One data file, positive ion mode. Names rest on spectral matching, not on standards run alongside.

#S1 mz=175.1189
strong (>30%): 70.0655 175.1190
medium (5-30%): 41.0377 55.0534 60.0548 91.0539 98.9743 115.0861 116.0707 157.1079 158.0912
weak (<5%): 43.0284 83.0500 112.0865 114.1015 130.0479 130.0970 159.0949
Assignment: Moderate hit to Arginine, C(N)(CCCNC(=N)N)C(=O)O; C6H14N4O2 as [M+H]+. The formula is firmer than the structure. (Organic acids and derivatives / Carboxylic acids and derivatives). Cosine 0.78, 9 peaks. Retention 75 s.
Annotated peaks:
70.0655 C4H8N+ loss of C2H7N3O2
112.0865 C5H10N3+ loss of CH5NO2
114.1015 C5H12N3+ loss of CH3NO2
115.0861 C5H11N2O+ loss of CH4N2O
116.0707 C5H10NO2+ loss of CH5N3
130.0970 C5H12N3O+ loss of CH3NO
157.1079 C6H13N4O+ loss of H2O
158.0912 C6H12N3O2+ loss of NH3
175.1190 C6H15N4O2+ (precursor)

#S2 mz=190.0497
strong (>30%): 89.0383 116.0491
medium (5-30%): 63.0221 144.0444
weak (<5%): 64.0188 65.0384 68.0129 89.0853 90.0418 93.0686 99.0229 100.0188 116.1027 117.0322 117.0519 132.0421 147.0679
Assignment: [M+H]+, C10H7NO3, c1(=O)cc(C(=O)O)[nH]c2ccccc12, Kynurenic acid [level 2]. Class: Quinolines and derivatives. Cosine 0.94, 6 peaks. Retention 77 s.
Annotated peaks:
63.0221 C5H3+ loss of C5H5NO3
65.0384 C5H5+ loss of C5H3NO3
89.0383 C7H5+ loss of C3H3NO3
116.0491 C8H6N+ loss of C2H2O3
144.0444 C9H6NO+ loss of CH2O2

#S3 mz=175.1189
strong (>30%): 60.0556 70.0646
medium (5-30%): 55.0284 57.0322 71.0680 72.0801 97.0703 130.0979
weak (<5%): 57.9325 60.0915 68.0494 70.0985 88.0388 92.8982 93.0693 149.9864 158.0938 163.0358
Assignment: The ion is C6H15N4O2+. Likely class: Carboxylic acids and derivatives. Estimated probability 1.00. Retention 78 s.
Annotated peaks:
55.0284 C2H3N2+ loss of C4H12N2O2
68.0494 C4H6N+ loss of C2H9N3O2
70.0646 C4H8N+ loss of C2H7N3O2
72.0801 C4H10N+ loss of C2H5N3O2
130.0979 C5H12N3O+ loss of CH3NO

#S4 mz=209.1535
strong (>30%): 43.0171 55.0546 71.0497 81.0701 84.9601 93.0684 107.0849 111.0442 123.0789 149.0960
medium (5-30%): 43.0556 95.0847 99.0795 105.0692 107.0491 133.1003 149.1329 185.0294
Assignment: The ion is C13H21O2+. Estimated probability 0.94. Retention 79 s.
Structure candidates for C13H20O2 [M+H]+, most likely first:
CC1CC=C2C(C)(C)CC(=O)CC2(C)O1, p=0.21
(3,7,7-trimethyl-2-bicyclo[4.1.0]hept-3-enyl)methyl acetate, CC(=O)OCC1C(C)=CCC2C1C2(C)C, p=0.04
CC(=O)OCC=C1C2CCC(C2)C1(C)C, p=0.04
something else, p=0.71
Annotated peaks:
43.0171 C2H3O+ loss of C11H18O
55.0546 C4H7+ loss of C9H14O2
71.0497 C4H7O+ loss of C9H14O
81.0701 C6H9+ loss of C7H12O2
95.0847 C7H11+ loss of C6H10O2
99.0795 C6H11O+ loss of C7H10O
105.0692 C8H9+ loss of C5H12O2
107.0491 C7H7O+ loss of C6H14O
107.0849 C8H11+ loss of C5H10O2
111.0442 C6H7O2+ loss of C7H14
133.1003 C10H13+ loss of C3H8O2
149.0960 C10H13O+ loss of C3H8O
149.1329 C11H17+ loss of C2H4O2

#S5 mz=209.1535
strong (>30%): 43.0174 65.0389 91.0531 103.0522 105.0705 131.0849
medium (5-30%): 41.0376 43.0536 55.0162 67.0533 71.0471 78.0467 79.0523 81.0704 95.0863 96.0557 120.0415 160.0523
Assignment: The ion is C13H21O2+. Estimated probability 0.95. Retention 79 s.
Annotated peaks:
41.0376 C3H5+ loss of C10H16O2
43.0174 C2H3O+ loss of C11H18O
43.0536 C3H7+ loss of C10H14O2
65.0389 C5H5+ loss of C8H16O2
67.0533 C5H7+ loss of C8H14O2
78.0467 C6H6+•
81.0704 C6H9+ loss of C7H12O2
91.0531 C7H7+ loss of C6H14O2
105.0705 C8H9+ loss of C5H12O2
131.0849 C10H11+ loss of C3H10O2

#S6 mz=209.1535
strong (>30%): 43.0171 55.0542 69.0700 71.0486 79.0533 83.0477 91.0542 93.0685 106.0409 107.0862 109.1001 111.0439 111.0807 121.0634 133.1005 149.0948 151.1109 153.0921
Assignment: The ion is C13H21O2+. Estimated probability 0.99. Retention 81 s.
Structure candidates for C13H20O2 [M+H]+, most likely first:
CC(=O)C=CC12OC1(C)CCCC2(C)C, p=0.10
2,5,5,8a-tetramethyl-7,8-dihydro-6H-chromen-3-one, CC1OC2(C)CCCC(C)(C)C2=CC1=O, p=0.07
CC1CC=C2C(C)(C)CC(=O)CC2(C)O1, p=0.05
something else, p=0.78
Annotated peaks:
43.0171 C2H3O+ loss of C11H18O
55.0542 C4H7+ loss of C9H14O2
69.0700 C5H9+ loss of C8H12O2
71.0486 C4H7O+ loss of C9H14O
79.0533 C6H7+ loss of C7H14O2
91.0542 C7H7+ loss of C6H14O2
106.0409 C7H6O+•
107.0862 C8H11+ loss of C5H10O2
109.1001 C8H13+ loss of C5H8O2
111.0439 C6H7O2+ loss of C7H14
111.0807 C7H11O+ loss of C6H10O
133.1005 C10H13+ loss of C3H8O2
149.0948 C10H13O+ loss of C3H8O
151.1109 C10H15O+ loss of C3H6O

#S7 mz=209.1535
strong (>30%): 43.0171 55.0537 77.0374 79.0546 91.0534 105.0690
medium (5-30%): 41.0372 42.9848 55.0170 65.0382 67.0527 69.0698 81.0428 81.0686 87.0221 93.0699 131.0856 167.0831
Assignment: The ion is C13H21O2+. Estimated probability 1.00. Retention 81 s.
Annotated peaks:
43.0171 C2H3O+ loss of C11H18O
55.0170 C3H3O+ loss of C10H18O
55.0537 C4H7+ loss of C9H14O2
65.0382 C5H5+ loss of C8H16O2
69.0698 C5H9+ loss of C8H12O2
79.0546 C6H7+ loss of C7H14O2
91.0534 C7H7+ loss of C6H14O2
93.0699 C7H9+ loss of C6H12O2
105.0690 C8H9+ loss of C5H12O2
131.0856 C10H11+ loss of C3H10O2

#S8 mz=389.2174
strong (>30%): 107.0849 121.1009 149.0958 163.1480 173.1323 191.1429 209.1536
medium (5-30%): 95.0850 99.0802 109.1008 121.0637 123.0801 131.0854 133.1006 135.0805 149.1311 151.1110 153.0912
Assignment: Likely formula C19H32O8 ([M+H]+, ion C19H33O8+). Likely class: Fatty Acyls. Estimated probability 0.97. Retention 81 s.
Annotated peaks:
95.0850 C7H11+
99.0802 C6H11O+
107.0849 C8H11+
109.1008 C8H13+
121.0637 C8H9O+
121.1009 C9H13+
123.0801 C8H11O+
131.0854 C10H11+
133.1006 C10H13+
135.0805 C9H11O+
149.0958 C10H13O+
149.1311 C11H17+
151.1110 C10H15O+
153.0912 C9H13O2+
163.1480 C12H19+
173.1323 C13H17+
191.1429 C13H19O+ loss of C6H14O7
209.1536 C13H21O2+ loss of C6H12O6

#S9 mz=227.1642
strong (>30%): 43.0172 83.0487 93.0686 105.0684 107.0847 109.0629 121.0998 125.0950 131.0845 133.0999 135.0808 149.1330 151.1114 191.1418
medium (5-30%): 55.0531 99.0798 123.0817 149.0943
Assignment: The ion is C13H23O3+. Estimated probability 0.99. Retention 81 s.
Annotated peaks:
43.0172 C2H3O+ loss of C11H20O2
83.0487 C5H7O+ loss of C8H16O2
99.0798 C6H11O+ loss of C7H12O2
107.0847 C8H11+ loss of C5H12O3
125.0950 C8H13O+ loss of C5H10O2
131.0845 C10H11+ loss of C3H12O3
133.0999 C10H13+ loss of C3H10O3
149.1330 C11H17+ loss of C2H6O3
151.1114 C10H15O+ loss of C3H8O2
191.1418 C13H19O+ loss of 2 H2O

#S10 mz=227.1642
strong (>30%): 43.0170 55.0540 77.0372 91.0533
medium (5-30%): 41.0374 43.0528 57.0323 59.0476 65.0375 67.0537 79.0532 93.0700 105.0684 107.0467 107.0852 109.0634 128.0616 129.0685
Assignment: The ion is C13H23O3+. Estimated probability 0.99. Retention 81 s.
Annotated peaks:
43.0170 C2H3O+ loss of C11H20O2
55.0540 C4H7+ loss of C9H16O3
65.0375 C5H5+ loss of C8H18O3
67.0537 C5H7+ loss of C8H16O3
79.0532 C6H7+ loss of C7H16O3
91.0533 C7H7+ loss of C6H16O3
93.0700 C7H9+ loss of C6H14O3
107.0852 C8H11+ loss of C5H12O3
129.0685 C10H9+ loss of C3H14O3

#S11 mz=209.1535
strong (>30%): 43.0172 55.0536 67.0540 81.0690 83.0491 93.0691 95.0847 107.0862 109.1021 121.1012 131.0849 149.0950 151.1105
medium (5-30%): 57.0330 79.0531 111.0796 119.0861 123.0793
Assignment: The ion is C13H21O2+. Estimated probability 1.00. Possibly an in-source product of S8. Retention 83 s.
Annotated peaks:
43.0172 C2H3O+ loss of C11H18O
55.0536 C4H7+ loss of C9H14O2
57.0330 C3H5O+ loss of C10H16O
67.0540 C5H7+ loss of C8H14O2
79.0531 C6H7+ loss of C7H14O2
81.0690 C6H9+ loss of C7H12O2
83.0491 C5H7O+ loss of C8H14O
93.0691 C7H9+ loss of C6H12O2
95.0847 C7H11+ loss of C6H10O2
107.0862 C8H11+ loss of C5H10O2
111.0796 C7H11O+ loss of C6H10O
119.0861 C9H11+ loss of C4H10O2
121.1012 C9H13+ loss of C4H8O2
123.0793 C8H11O+ loss of C5H10O
131.0849 C10H11+ loss of C3H10O2
149.0950 C10H13O+ loss of C3H8O
151.1105 C10H15O+ loss of C3H6O

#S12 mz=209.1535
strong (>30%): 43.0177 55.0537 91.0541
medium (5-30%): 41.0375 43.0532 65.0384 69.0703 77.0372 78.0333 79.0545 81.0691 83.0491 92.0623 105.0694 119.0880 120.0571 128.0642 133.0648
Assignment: Likely formula C13H20O2 ([M+H]+, ion C13H21O2+). Estimated probability 0.92. Retention 83 s.
Annotated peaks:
41.0375 C3H5+ loss of C10H16O2
43.0177 C2H3O+ loss of C11H18O
43.0532 C3H7+ loss of C10H14O2
55.0537 C4H7+ loss of C9H14O2
65.0384 C5H5+ loss of C8H16O2
69.0703 C5H9+ loss of C8H12O2
79.0545 C6H7+ loss of C7H14O2
81.0691 C6H9+ loss of C7H12O2
83.0491 C5H7O+ loss of C8H14O
91.0541 C7H7+ loss of C6H14O2
105.0694 C8H9+ loss of C5H12O2
120.0571 C8H8O+•

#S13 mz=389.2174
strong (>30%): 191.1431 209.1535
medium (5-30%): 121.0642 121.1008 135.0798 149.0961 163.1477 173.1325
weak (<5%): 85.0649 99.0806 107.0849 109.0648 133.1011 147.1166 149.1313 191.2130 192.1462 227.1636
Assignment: Likely formula C19H32O8 ([M+H]+, ion C19H33O8+). Likely class: Fatty Acyls. Estimated probability 0.95. Retention 83 s.
Annotated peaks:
121.0642 C8H9O+
121.1008 C9H13+
135.0798 C9H11O+
149.0961 C10H13O+
149.1313 C11H17+
163.1477 C12H19+
173.1325 C13H17+
191.1431 C13H19O+ loss of C6H14O7
209.1535 C13H21O2+ loss of C6H12O6
227.1636 C13H23O3+ loss of C6H10O5

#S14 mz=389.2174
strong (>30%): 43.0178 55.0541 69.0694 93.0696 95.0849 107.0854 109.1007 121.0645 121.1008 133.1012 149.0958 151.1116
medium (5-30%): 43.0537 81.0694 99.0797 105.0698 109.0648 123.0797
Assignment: Likely formula C19H32O8 ([M+H]+, ion C19H33O8+). Estimated probability 0.92. Retention 83 s.
Annotated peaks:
43.0178 C2H3O+
43.0537 C3H7+
55.0541 C4H7+
69.0694 C5H9+
81.0694 C6H9+
93.0696 C7H9+
95.0849 C7H11+
99.0797 C6H11O+
105.0698 C8H9+
107.0854 C8H11+
109.0648 C7H9O+
109.1007 C8H13+
121.0645 C8H9O+
121.1008 C9H13+
123.0797 C8H11O+
133.1012 C10H13+
149.0958 C10H13O+
151.1116 C10H15O+

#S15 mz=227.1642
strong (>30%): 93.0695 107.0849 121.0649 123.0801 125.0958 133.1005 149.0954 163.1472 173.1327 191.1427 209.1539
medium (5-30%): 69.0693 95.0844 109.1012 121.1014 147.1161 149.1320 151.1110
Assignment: The ion is C13H23O3+. Estimated probability 1.00. Retention 84 s.
Annotated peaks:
69.0693 C5H9+ loss of C8H14O3
93.0695 C7H9+ loss of C6H14O3
95.0844 C7H11+ loss of C6H12O3
107.0849 C8H11+ loss of C5H12O3
109.1012 C8H13+ loss of C5H10O3
121.0649 C8H9O+ loss of C5H14O2
121.1014 C9H13+ loss of C4H10O3
123.0801 C8H11O+ loss of C5H12O2
125.0958 C8H13O+ loss of C5H10O2
133.1005 C10H13+ loss of C3H10O3
147.1161 C11H15+ loss of C2H8O3
149.0954 C10H13O+ loss of C3H10O2
149.1320 C11H17+ loss of C2H6O3
151.1110 C10H15O+ loss of C3H8O2
163.1472 C12H19+ loss of CH2O2 + H2O
173.1327 C13H17+ loss of 3 H2O
191.1427 C13H19O+ loss of 2 H2O
209.1539 C13H21O2+ loss of H2O

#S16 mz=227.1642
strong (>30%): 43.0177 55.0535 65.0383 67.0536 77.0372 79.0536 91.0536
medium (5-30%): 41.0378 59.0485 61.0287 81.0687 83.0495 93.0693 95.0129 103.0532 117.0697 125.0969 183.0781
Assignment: Likely formula C13H22O3 ([M+H]+, ion C13H23O3+). Estimated probability 0.95. Retention 84 s.
Annotated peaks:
41.0378 C3H5+ loss of C10H18O3
43.0177 C2H3O+ loss of C11H20O2
55.0535 C4H7+ loss of C9H16O3
59.0485 C3H7O+ loss of C10H16O2
61.0287 C2H5O2+ loss of C11H18O
65.0383 C5H5+ loss of C8H18O3
67.0536 C5H7+ loss of C8H16O3
79.0536 C6H7+ loss of C7H16O3
81.0687 C6H9+ loss of C7H14O3
83.0495 C5H7O+ loss of C8H16O2
91.0536 C7H7+ loss of C6H16O3
93.0693 C7H9+ loss of C6H14O3
95.0129 C5H3O2+ loss of C8H20O
103.0532 C8H7+ loss of C5H16O3
117.0697 C9H9+ loss of C4H14O3

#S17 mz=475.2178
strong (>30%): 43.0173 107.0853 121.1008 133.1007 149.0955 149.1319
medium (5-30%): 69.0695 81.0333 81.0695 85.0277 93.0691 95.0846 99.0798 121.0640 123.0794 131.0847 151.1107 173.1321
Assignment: The ion is C22H35O11+. Estimated probability 0.94. Retention 85 s.
Annotated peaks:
43.0173 C2H3O+
69.0695 C5H9+
81.0333 C5H5O+
81.0695 C6H9+
85.0277 C4H5O2+
93.0691 C7H9+
95.0846 C7H11+
99.0798 C6H11O+
107.0853 C8H11+
121.0640 C8H9O+
121.1008 C9H13+
123.0794 C8H11O+
131.0847 C10H11+
133.1007 C10H13+
149.0955 C10H13O+
149.1319 C11H17+
151.1107 C10H15O+
173.1321 C13H17+

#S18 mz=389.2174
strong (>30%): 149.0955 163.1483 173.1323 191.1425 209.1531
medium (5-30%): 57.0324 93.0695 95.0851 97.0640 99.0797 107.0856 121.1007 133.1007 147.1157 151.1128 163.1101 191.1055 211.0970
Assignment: Likely formula C19H32O8 ([M+H]+, ion C19H33O8+). Likely class: Fatty Acyls. Estimated probability 0.94. Retention 85 s.
Annotated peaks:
57.0324 C3H5O+
93.0695 C7H9+
95.0851 C7H11+
97.0640 C6H9O+
99.0797 C6H11O+
107.0856 C8H11+
121.1007 C9H13+
133.1007 C10H13+
147.1157 C11H15+
149.0955 C10H13O+
163.1483 C12H19+
173.1323 C13H17+
191.1055 C12H15O2+ loss of C7H18O6
191.1425 C13H19O+ loss of C6H14O7
209.1531 C13H21O2+ loss of C6H12O6
211.0970 C11H15O4+ loss of C8H18O4

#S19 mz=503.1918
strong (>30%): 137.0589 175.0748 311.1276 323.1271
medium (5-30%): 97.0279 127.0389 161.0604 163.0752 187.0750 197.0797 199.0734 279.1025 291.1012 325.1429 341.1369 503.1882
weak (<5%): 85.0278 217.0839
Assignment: The ion is C26H31O10+. Estimated probability 1.00. Retention 86 s.
Annotated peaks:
85.0278 C4H5O2+
97.0279 C5H5O2+
127.0389 C6H7O3+
137.0589 C8H9O2+
163.0752 C10H11O2+
175.0748 C11H11O2+
187.0750 C12H11O2+
197.0797 C10H13O4+
291.1012 C19H15O3+
311.1276 C19H19O4+ loss of C7H12O6
323.1271 C20H19O4+ loss of C6H12O6
325.1429 C20H21O4+ loss of C6H10O6
341.1369 C20H21O5+ loss of C6H10O5
503.1882 C26H31O10+ (precursor)

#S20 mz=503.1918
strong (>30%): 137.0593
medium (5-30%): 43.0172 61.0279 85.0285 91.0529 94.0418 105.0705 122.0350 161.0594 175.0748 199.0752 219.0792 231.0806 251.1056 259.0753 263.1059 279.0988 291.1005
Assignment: The ion is C26H31O10+. Likely class: 2-arylbenzofuran flavonoids. Estimated probability 1.00. Retention 86 s.
Annotated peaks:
43.0172 C2H3O+
61.0279 C2H5O2+
85.0285 C4H5O2+
105.0705 C8H9+
137.0593 C8H9O2+
161.0594 C10H9O2+
175.0748 C11H11O2+
199.0752 C13H11O2+
219.0792 C16H11O+
231.0806 C17H11O+
251.1056 C17H15O2+
259.0753 C18H11O2+
263.1059 C18H15O2+
291.1005 C19H15O3+

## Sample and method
Sample origin: Thapsia garganica
Preparation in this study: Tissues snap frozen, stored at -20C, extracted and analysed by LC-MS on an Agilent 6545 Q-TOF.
Study: Thapsia Chemical Defense
Repository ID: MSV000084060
